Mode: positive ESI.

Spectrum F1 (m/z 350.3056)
57.070|12 = C4H9+
67.055|15 = C5H7+
69.070|9 = C5H9+
79.054|6 = C6H7+
81.070|20 = C6H9+
91.054|5 = C7H7+
91.890|6
93.070|7 = C7H9+
95.086|18 = C7H11+
107.086|9 = C8H11+
109.101|9 = C8H13+
119.086|5 = C9H11+
121.102|12 = C9H13+
133.101|8 = C10H13+
135.117|9 = C10H15+
332.295|100 = C22H38NO+ (H2O lost)
333.298|20
350.306|7 = C22H40NO2+ precursor
Result: Ion formula C22H40NO2+; adduct and structure open. Estimated probability 1.00. RT 5.6 min.

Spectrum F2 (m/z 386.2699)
69.070|14 = C5H9+
81.070|7 = C6H9+
84.081|12 = C5H10N+
86.097|100 = C5H12N+
89.060|7
95.086|7 = C7H11+
112.076|26 = C6H10NO+
123.044|40 = C7H7O2+
133.065|7 = C9H9O+
133.087|7
135.044|29 = C8H7O2+
149.060|15 = C9H9O2+
161.060|8 = C10H9O2+
175.075|6 = C11H11O2+
229.123|27 = C15H17O2+
342.207|97 = C21H28NO3+ (C3H8 lost)
343.210|14
386.270|86 = C24H36NO3+ precursor
Result: Ion C24H36NO3+, likely [M+H]+ of C24H35NO3; structure open. Estimated probability 0.83. RT 5.5 min.
Ranked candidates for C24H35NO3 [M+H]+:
  O=C(C=CCCCCCCCCC=Cc1ccc(O)c(O)c1)N1CCCCC1 (in silico), p=7%
  O=C(CCCCCCCCCC=Cc1ccc2c(c1)OCO2)N1CCCCC1 (in silico), p=5%
  other, p=88%

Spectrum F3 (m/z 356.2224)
57.070|12 = C4H9+
67.055|9 = C5H7+
74.097|16 = C4H12N+
86.097|5 = C5H12N+
90.977|12
91.054|8 = C7H7+
93.070|6 = C7H9+
95.086|6 = C7H11+
131.049|9 = C9H7O+
133.102|15 = C10H13+
135.044|100 = C8H7O2+
135.117|25 = C10H15+
136.048|7
161.060|7 = C10H9O2+
220.935|11
234.185|6 = C15H24NO+
255.138|11 = C17H19O2+
356.223|8 = C22H30NO3+ precursor
Result: Ion formula C22H30NO3+; adduct and structure open. Class: Benzodioxoles. Estimated probability 1.00. RT 5.7 min.

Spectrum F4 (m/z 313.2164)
67.055|9 = C5H7+
81.070|22 = C6H9+
95.086|82 = C7H11+
107.086|9 = C8H11+
112.076|8
121.101|8 = C9H13+
133.102|12 = C10H13+
149.060|13 = C9H9O2+
193.123|25 = C12H17O2+
217.123|72 = C14H17O2+ (C7H12 lost)
218.126|12
219.138|38 = C14H19O2+ (C7H10 lost)
220.142|8
231.138|28 = C15H19O2+ (C6H10 lost)
233.154|35 = C15H21O2+ (C6H8 lost)
257.154|45 = C17H21O2+ (C4H8 lost)
271.169|13 = C18H23O2+ (C3H6 lost)
313.216|100 = C21H29O2+ precursor
Result: Ion formula C21H29O2+; adduct and structure open. Estimated probability 1.00. RT 5.4 min.

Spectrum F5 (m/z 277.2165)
55.055|25 = C4H7+
67.055|44 = C5H7+
69.070|26 = C5H9+
79.054|41 = C6H7+
80.948|20
81.070|71 = C6H9+
83.086|21 = C6H11+
93.070|90 = C7H9+
95.086|66 = C7H11+
105.070|18 = C8H9+
107.086|58 = C8H11+
109.101|32 = C8H13+
121.101|93 = C9H13+
133.102|25 = C10H13+
135.117|75 = C10H15+
147.117|25 = C11H15+
149.133|39 = C11H17+
277.216|100 = C18H29O2+ precursor
Result: Ion formula C18H29O2+; adduct and structure open. Estimated probability 1.00. RT 5.5 min.

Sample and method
Sample origin: Homo sapiens
MS platform: Q Exactive
Preparation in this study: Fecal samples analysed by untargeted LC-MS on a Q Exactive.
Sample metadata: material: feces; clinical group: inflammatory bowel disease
Dataset: IBD Stool Samples Metabolomics
Keywords: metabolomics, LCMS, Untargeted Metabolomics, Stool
